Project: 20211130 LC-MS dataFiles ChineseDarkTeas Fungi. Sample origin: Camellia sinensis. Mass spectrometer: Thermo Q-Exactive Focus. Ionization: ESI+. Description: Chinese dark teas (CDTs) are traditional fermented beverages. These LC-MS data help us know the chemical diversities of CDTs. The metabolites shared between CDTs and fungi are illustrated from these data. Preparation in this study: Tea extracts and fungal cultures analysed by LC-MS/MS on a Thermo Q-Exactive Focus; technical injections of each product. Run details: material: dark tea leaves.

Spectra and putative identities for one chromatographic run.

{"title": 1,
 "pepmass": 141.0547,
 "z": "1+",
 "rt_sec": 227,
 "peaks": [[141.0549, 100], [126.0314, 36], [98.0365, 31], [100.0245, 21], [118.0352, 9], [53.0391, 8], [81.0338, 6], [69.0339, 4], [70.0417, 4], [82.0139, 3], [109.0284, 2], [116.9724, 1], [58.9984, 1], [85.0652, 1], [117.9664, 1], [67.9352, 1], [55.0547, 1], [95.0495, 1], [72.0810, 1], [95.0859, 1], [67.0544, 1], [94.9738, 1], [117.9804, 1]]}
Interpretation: Composition C7H9O3+; not identified further.
Fragment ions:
- 141.0549 precursor
- 126.0314 C6H6O3+•
- 109.0284 C6H5O2+ loss of CH4O
- 81.0338 C5H5O+ loss of C2H4O2
- 69.0339 C4H5O+ loss of C3H4O2
- 53.0391 C4H5+ loss of C3H4O3

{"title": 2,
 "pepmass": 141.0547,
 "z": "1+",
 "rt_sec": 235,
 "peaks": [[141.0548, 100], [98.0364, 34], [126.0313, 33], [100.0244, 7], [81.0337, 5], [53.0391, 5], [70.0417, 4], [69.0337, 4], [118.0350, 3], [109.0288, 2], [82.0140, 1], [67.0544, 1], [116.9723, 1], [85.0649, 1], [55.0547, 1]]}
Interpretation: Likely formula C7H8O3 ([M+H]+, ion C7H9O3+).
Structure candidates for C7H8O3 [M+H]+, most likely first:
- 3-methoxy-5-methylpyran-4-one, COc1cocc(C)c1=O (13%)
- 5-methoxy-2-methylpyran-4-one, COc1coc(C)cc1=O (3%)
- not listed (84%)
Fragment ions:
- 141.0548 precursor
- 126.0313 C6H6O3+•
- 109.0288 C6H5O2+ loss of CH4O
- 81.0337 C5H5O+ loss of C2H4O2
- 69.0337 C4H5O+ loss of C3H4O2
- 53.0391 C4H5+ loss of C3H4O3

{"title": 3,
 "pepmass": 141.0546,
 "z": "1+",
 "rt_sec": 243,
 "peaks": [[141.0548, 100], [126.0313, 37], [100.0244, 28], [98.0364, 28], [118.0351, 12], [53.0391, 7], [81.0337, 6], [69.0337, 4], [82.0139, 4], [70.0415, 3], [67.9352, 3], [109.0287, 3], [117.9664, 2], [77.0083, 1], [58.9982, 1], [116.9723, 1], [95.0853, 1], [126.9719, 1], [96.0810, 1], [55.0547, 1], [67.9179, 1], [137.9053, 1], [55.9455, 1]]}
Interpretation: Composition C7H9O3+; not identified further.
Fragment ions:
- 141.0548 precursor
- 126.0313 C6H6O3+•
- 109.0287 C6H5O2+ loss of CH4O
- 81.0337 C5H5O+ loss of C2H4O2
- 69.0337 C4H5O+ loss of C3H4O2
- 53.0391 C4H5+ loss of C3H4O3

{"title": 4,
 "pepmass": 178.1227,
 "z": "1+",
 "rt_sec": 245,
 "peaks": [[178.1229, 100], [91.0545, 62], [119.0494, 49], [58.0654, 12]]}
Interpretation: Likely formula C11H15NO ([M+H]+, ion C11H16NO+).
Structure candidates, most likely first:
- trimethyl(phenacyl)azanium, C[N+](C)(C)CC(=O)c1ccccc1 as [M]+ (14%)
- 4-(propylaminomethyl)benzaldehyde, CCCNCc1ccc(C=O)cc1 as [M+H]+ (4%)
- not listed (82%)
Fragment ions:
- 178.1229 precursor
- 119.0494 C8H7O+ loss of C3H9N
- 91.0545 C7H7+ loss of C4H9NO
- 58.0654 C3H8N+

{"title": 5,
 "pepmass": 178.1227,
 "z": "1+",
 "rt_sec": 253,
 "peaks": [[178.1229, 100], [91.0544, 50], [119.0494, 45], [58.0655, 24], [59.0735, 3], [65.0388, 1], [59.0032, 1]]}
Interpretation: Composition C11H16NO+; not identified further.
Structure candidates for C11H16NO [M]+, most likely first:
- (3-formylphenyl)methyl-trimethylazanium, C[N+](C)(C)Cc1cccc(C=O)c1 (34%)
- (2-formylphenyl)methyl-trimethylazanium, C[N+](C)(C)Cc1ccccc1C=O (27%)
- trimethyl(phenacyl)azanium, C[N+](C)(C)CC(=O)c1ccccc1 (16%)
- (4-formylphenyl)methyl-trimethylazanium, C[N+](C)(C)Cc1ccc(C=O)cc1 (4%)
- not listed (19%)
Fragment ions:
- 178.1229 precursor
- 119.0494 C8H7O+ loss of C3H9N
- 91.0544 C7H7+ loss of C4H9NO
- 58.0655 C3H8N+

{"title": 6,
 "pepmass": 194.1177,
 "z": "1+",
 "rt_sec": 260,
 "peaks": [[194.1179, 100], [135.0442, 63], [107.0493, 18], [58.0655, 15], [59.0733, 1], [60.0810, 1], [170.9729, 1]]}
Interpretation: Likely formula C11H16NO2 ([M]+, ion C11H16NO2+).
Structure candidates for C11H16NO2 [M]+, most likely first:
- (4-carboxyphenyl)methyl-trimethylazanium, C[N+](C)(C)Cc1ccc(C(=O)O)cc1 (53%)
- (3-carboxyphenyl)methyl-trimethylazanium, C[N+](C)(C)Cc1cccc(C(=O)O)c1 (6%)
- not listed (41%)
Fragment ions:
- 194.1179 precursor
- 135.0442 C8H7O2+ loss of C3H9N
- 107.0493 C7H7O+ loss of C4H9NO
- 58.0655 C3H8N+

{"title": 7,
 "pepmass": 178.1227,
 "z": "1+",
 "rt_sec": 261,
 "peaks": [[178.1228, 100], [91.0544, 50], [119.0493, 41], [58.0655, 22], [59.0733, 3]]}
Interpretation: Composition C11H16NO+; not identified further.
Structure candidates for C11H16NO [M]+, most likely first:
- (3-formylphenyl)methyl-trimethylazanium, C[N+](C)(C)Cc1cccc(C=O)c1 (34%)
- (2-formylphenyl)methyl-trimethylazanium, C[N+](C)(C)Cc1ccccc1C=O (27%)
- trimethyl(phenacyl)azanium, C[N+](C)(C)CC(=O)c1ccccc1 (16%)
- (4-formylphenyl)methyl-trimethylazanium, C[N+](C)(C)Cc1ccc(C=O)cc1 (4%)
- not listed (19%)
Fragment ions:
- 178.1228 precursor
- 119.0493 C8H7O+ loss of C3H9N
- 91.0544 C7H7+ loss of C4H9NO
- 58.0655 C3H8N+

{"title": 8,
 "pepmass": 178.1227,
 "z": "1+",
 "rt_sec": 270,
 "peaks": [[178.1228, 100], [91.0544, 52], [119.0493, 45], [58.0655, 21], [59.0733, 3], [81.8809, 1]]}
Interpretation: Composition C11H16NO+; not identified further.
Structure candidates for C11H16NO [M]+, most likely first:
- (3-formylphenyl)methyl-trimethylazanium, C[N+](C)(C)Cc1cccc(C=O)c1 (34%)
- (2-formylphenyl)methyl-trimethylazanium, C[N+](C)(C)Cc1ccccc1C=O (27%)
- trimethyl(phenacyl)azanium, C[N+](C)(C)CC(=O)c1ccccc1 (16%)
- (4-formylphenyl)methyl-trimethylazanium, C[N+](C)(C)Cc1ccc(C=O)cc1 (4%)
- not listed (19%)
Fragment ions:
- 178.1228 precursor
- 119.0493 C8H7O+ loss of C3H9N
- 91.0544 C7H7+ loss of C4H9NO
- 58.0655 C3H8N+

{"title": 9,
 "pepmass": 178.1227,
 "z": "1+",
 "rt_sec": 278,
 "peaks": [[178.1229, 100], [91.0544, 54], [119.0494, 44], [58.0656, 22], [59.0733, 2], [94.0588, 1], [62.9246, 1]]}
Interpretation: Composition C11H16NO+; not identified further.
Structure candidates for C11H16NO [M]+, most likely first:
- (3-formylphenyl)methyl-trimethylazanium, C[N+](C)(C)Cc1cccc(C=O)c1 (34%)
- (2-formylphenyl)methyl-trimethylazanium, C[N+](C)(C)Cc1ccccc1C=O (27%)
- trimethyl(phenacyl)azanium, C[N+](C)(C)CC(=O)c1ccccc1 (16%)
- (4-formylphenyl)methyl-trimethylazanium, C[N+](C)(C)Cc1ccc(C=O)cc1 (4%)
- not listed (19%)
Fragment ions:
- 178.1229 precursor
- 119.0494 C8H7O+ loss of C3H9N
- 91.0544 C7H7+ loss of C4H9NO
- 58.0656 C3H8N+

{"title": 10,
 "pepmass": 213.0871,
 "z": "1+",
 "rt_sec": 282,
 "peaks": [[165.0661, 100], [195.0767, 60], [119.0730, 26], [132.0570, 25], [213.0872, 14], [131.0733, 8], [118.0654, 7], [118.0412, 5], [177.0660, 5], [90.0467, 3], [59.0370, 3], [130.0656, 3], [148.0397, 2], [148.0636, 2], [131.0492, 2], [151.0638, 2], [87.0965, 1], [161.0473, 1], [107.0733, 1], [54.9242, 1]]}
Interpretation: Level 2: C9H12N2O4 | [M+H]+ | NC(CO)C(O)c1ccc([N+](=O)[O-])cc1 Regioisomers cannot be ruled out by MS2.
Fragment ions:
- 213.0872 precursor
- 195.0767 C9H11N2O3+ loss of H2O
- 177.0660 C9H9N2O2+ loss of 2 H2O
- 165.0661 C8H9N2O2+ loss of CH4O2
- 148.0397 C8H6NO2+ loss of CH7NO2
- 119.0730 C8H9N+•
- 118.0654 C8H8N+ loss of CH5NO4

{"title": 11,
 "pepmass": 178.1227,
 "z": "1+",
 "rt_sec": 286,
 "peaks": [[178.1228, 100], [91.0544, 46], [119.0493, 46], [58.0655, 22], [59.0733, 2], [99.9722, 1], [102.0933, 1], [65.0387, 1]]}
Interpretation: Composition C11H16NO+; not identified further.
Structure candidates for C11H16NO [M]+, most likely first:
- (3-formylphenyl)methyl-trimethylazanium, C[N+](C)(C)Cc1cccc(C=O)c1 (34%)
- (2-formylphenyl)methyl-trimethylazanium, C[N+](C)(C)Cc1ccccc1C=O (27%)
- trimethyl(phenacyl)azanium, C[N+](C)(C)CC(=O)c1ccccc1 (16%)
- (4-formylphenyl)methyl-trimethylazanium, C[N+](C)(C)Cc1ccc(C=O)cc1 (4%)
- not listed (19%)
Fragment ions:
- 178.1228 precursor
- 119.0493 C8H7O+ loss of C3H9N
- 91.0544 C7H7+ loss of C4H9NO
- 58.0655 C3H8N+

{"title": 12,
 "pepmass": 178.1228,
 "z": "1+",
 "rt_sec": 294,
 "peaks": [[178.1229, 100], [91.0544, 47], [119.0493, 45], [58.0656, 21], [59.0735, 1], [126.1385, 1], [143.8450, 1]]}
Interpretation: Composition C11H16NO+; not identified further. Class: Benzene and substituted derivatives.
Structure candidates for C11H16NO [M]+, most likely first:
- (3-formylphenyl)methyl-trimethylazanium, C[N+](C)(C)Cc1cccc(C=O)c1 (34%)
- (2-formylphenyl)methyl-trimethylazanium, C[N+](C)(C)Cc1ccccc1C=O (27%)
- trimethyl(phenacyl)azanium, C[N+](C)(C)CC(=O)c1ccccc1 (16%)
- (4-formylphenyl)methyl-trimethylazanium, C[N+](C)(C)Cc1ccc(C=O)cc1 (4%)
- not listed (19%)
Fragment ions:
- 178.1229 precursor
- 119.0493 C8H7O+ loss of C3H9N
- 91.0544 C7H7+ loss of C4H9NO
- 58.0656 C3H8N+

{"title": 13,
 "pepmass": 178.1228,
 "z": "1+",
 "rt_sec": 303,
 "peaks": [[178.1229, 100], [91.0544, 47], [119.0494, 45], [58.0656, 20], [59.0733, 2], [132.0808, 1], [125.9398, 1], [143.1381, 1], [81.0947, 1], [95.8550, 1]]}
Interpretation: Composition C11H16NO+; not identified further.
Structure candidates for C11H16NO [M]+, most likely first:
- (3-formylphenyl)methyl-trimethylazanium, C[N+](C)(C)Cc1cccc(C=O)c1 (34%)
- (2-formylphenyl)methyl-trimethylazanium, C[N+](C)(C)Cc1ccccc1C=O (27%)
- trimethyl(phenacyl)azanium, C[N+](C)(C)CC(=O)c1ccccc1 (16%)
- (4-formylphenyl)methyl-trimethylazanium, C[N+](C)(C)Cc1ccc(C=O)cc1 (4%)
- not listed (19%)
Fragment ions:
- 178.1229 precursor
- 119.0494 C8H7O+ loss of C3H9N
- 91.0544 C7H7+ loss of C4H9NO
- 58.0656 C3H8N+

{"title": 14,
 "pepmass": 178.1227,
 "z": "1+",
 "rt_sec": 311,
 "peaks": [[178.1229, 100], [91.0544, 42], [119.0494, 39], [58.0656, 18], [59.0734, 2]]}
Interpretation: Composition C11H16NO+; not identified further.
Structure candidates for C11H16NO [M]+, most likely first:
- (3-formylphenyl)methyl-trimethylazanium, C[N+](C)(C)Cc1cccc(C=O)c1 (34%)
- (2-formylphenyl)methyl-trimethylazanium, C[N+](C)(C)Cc1ccccc1C=O (27%)
- trimethyl(phenacyl)azanium, C[N+](C)(C)CC(=O)c1ccccc1 (16%)
- (4-formylphenyl)methyl-trimethylazanium, C[N+](C)(C)Cc1ccc(C=O)cc1 (4%)
- not listed (19%)
Fragment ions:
- 178.1229 precursor
- 119.0494 C8H7O+ loss of C3H9N
- 91.0544 C7H7+ loss of C4H9NO
- 58.0656 C3H8N+

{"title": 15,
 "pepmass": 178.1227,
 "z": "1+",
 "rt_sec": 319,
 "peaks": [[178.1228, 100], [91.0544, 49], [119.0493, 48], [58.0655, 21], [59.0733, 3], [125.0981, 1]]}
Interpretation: Composition C11H16NO+; not identified further. Class: Benzene and substituted derivatives.
Structure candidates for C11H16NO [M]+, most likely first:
- (3-formylphenyl)methyl-trimethylazanium, C[N+](C)(C)Cc1cccc(C=O)c1 (34%)
- (2-formylphenyl)methyl-trimethylazanium, C[N+](C)(C)Cc1ccccc1C=O (27%)
- trimethyl(phenacyl)azanium, C[N+](C)(C)CC(=O)c1ccccc1 (16%)
- (4-formylphenyl)methyl-trimethylazanium, C[N+](C)(C)Cc1ccc(C=O)cc1 (4%)
- not listed (19%)
Fragment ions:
- 178.1228 precursor
- 119.0493 C8H7O+ loss of C3H9N
- 91.0544 C7H7+ loss of C4H9NO
- 58.0655 C3H8N+

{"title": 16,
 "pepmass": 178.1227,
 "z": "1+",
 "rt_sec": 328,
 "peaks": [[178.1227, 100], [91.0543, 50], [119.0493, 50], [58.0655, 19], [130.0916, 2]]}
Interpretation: Composition C11H16NO+; not identified further.
Structure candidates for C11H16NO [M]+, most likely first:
- (3-formylphenyl)methyl-trimethylazanium, C[N+](C)(C)Cc1cccc(C=O)c1 (34%)
- (2-formylphenyl)methyl-trimethylazanium, C[N+](C)(C)Cc1ccccc1C=O (27%)
- trimethyl(phenacyl)azanium, C[N+](C)(C)CC(=O)c1ccccc1 (16%)
- (4-formylphenyl)methyl-trimethylazanium, C[N+](C)(C)Cc1ccc(C=O)cc1 (4%)
- not listed (19%)
Fragment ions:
- 178.1227 precursor
- 119.0493 C8H7O+ loss of C3H9N
- 91.0543 C7H7+ loss of C4H9NO
- 58.0655 C3H8N+

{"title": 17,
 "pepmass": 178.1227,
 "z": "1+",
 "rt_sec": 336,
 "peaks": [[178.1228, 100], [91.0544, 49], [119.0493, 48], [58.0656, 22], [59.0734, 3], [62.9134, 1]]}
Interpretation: Composition C11H16NO+; not identified further. Class: Benzene and substituted derivatives.
Structure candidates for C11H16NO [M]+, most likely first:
- (3-formylphenyl)methyl-trimethylazanium, C[N+](C)(C)Cc1cccc(C=O)c1 (34%)
- (2-formylphenyl)methyl-trimethylazanium, C[N+](C)(C)Cc1ccccc1C=O (27%)
- trimethyl(phenacyl)azanium, C[N+](C)(C)CC(=O)c1ccccc1 (16%)
- (4-formylphenyl)methyl-trimethylazanium, C[N+](C)(C)Cc1ccc(C=O)cc1 (4%)
- not listed (19%)
Fragment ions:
- 178.1228 precursor
- 119.0493 C8H7O+ loss of C3H9N
- 91.0544 C7H7+ loss of C4H9NO
- 58.0656 C3H8N+

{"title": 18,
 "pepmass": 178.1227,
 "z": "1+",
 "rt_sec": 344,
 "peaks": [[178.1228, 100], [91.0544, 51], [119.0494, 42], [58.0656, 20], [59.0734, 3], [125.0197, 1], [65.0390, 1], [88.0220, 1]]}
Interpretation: Composition C11H16NO+; not identified further.
Structure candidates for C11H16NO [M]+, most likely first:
- (3-formylphenyl)methyl-trimethylazanium, C[N+](C)(C)Cc1cccc(C=O)c1 (34%)
- (2-formylphenyl)methyl-trimethylazanium, C[N+](C)(C)Cc1ccccc1C=O (27%)
- trimethyl(phenacyl)azanium, C[N+](C)(C)CC(=O)c1ccccc1 (16%)
- (4-formylphenyl)methyl-trimethylazanium, C[N+](C)(C)Cc1ccc(C=O)cc1 (4%)
- not listed (19%)
Fragment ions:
- 178.1228 precursor
- 119.0494 C8H7O+ loss of C3H9N
- 91.0544 C7H7+ loss of C4H9NO
- 58.0656 C3H8N+

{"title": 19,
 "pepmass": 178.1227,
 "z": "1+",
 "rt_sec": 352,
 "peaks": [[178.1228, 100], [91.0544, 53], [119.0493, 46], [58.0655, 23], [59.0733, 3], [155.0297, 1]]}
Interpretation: Composition C11H16NO+; not identified further.
Structure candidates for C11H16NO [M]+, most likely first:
- (3-formylphenyl)methyl-trimethylazanium, C[N+](C)(C)Cc1cccc(C=O)c1 (34%)
- (2-formylphenyl)methyl-trimethylazanium, C[N+](C)(C)Cc1ccccc1C=O (27%)
- trimethyl(phenacyl)azanium, C[N+](C)(C)CC(=O)c1ccccc1 (16%)
- (4-formylphenyl)methyl-trimethylazanium, C[N+](C)(C)Cc1ccc(C=O)cc1 (4%)
- not listed (19%)
Fragment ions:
- 178.1228 precursor
- 119.0493 C8H7O+ loss of C3H9N
- 91.0544 C7H7+ loss of C4H9NO
- 58.0655 C3H8N+

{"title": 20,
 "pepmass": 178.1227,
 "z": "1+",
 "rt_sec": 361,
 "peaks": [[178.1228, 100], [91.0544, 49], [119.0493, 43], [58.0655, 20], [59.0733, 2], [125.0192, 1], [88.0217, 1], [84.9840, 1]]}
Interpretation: Composition C11H16NO+; not identified further.
Structure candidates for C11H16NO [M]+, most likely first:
- (3-formylphenyl)methyl-trimethylazanium, C[N+](C)(C)Cc1cccc(C=O)c1 (34%)
- (2-formylphenyl)methyl-trimethylazanium, C[N+](C)(C)Cc1ccccc1C=O (27%)
- trimethyl(phenacyl)azanium, C[N+](C)(C)CC(=O)c1ccccc1 (16%)
- (4-formylphenyl)methyl-trimethylazanium, C[N+](C)(C)Cc1ccc(C=O)cc1 (4%)
- not listed (19%)
Fragment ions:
- 178.1228 precursor
- 119.0493 C8H7O+ loss of C3H9N
- 91.0544 C7H7+ loss of C4H9NO
- 58.0655 C3H8N+

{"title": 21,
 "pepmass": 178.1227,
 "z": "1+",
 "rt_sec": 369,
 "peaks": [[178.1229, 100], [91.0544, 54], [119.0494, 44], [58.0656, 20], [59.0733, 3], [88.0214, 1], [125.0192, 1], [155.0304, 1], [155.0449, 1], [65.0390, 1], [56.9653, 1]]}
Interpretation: Composition C11H16NO+; not identified further.
Structure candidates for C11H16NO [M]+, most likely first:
- (3-formylphenyl)methyl-trimethylazanium, C[N+](C)(C)Cc1cccc(C=O)c1 (34%)
- (2-formylphenyl)methyl-trimethylazanium, C[N+](C)(C)Cc1ccccc1C=O (27%)
- trimethyl(phenacyl)azanium, C[N+](C)(C)CC(=O)c1ccccc1 (16%)
- (4-formylphenyl)methyl-trimethylazanium, C[N+](C)(C)Cc1ccc(C=O)cc1 (4%)
- not listed (19%)
Fragment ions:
- 178.1229 precursor
- 119.0494 C8H7O+ loss of C3H9N
- 91.0544 C7H7+ loss of C4H9NO
- 58.0656 C3H8N+

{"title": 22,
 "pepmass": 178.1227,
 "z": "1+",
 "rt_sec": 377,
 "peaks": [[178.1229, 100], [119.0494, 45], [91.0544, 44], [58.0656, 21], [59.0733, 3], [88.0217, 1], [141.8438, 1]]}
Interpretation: Composition C11H16NO+; not identified further.
Structure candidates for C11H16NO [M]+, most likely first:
- (3-formylphenyl)methyl-trimethylazanium, C[N+](C)(C)Cc1cccc(C=O)c1 (34%)
- (2-formylphenyl)methyl-trimethylazanium, C[N+](C)(C)Cc1ccccc1C=O (27%)
- trimethyl(phenacyl)azanium, C[N+](C)(C)CC(=O)c1ccccc1 (16%)
- (4-formylphenyl)methyl-trimethylazanium, C[N+](C)(C)Cc1ccc(C=O)cc1 (4%)
- not listed (19%)
Fragment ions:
- 178.1229 precursor
- 119.0494 C8H7O+ loss of C3H9N
- 91.0544 C7H7+ loss of C4H9NO
- 58.0656 C3H8N+
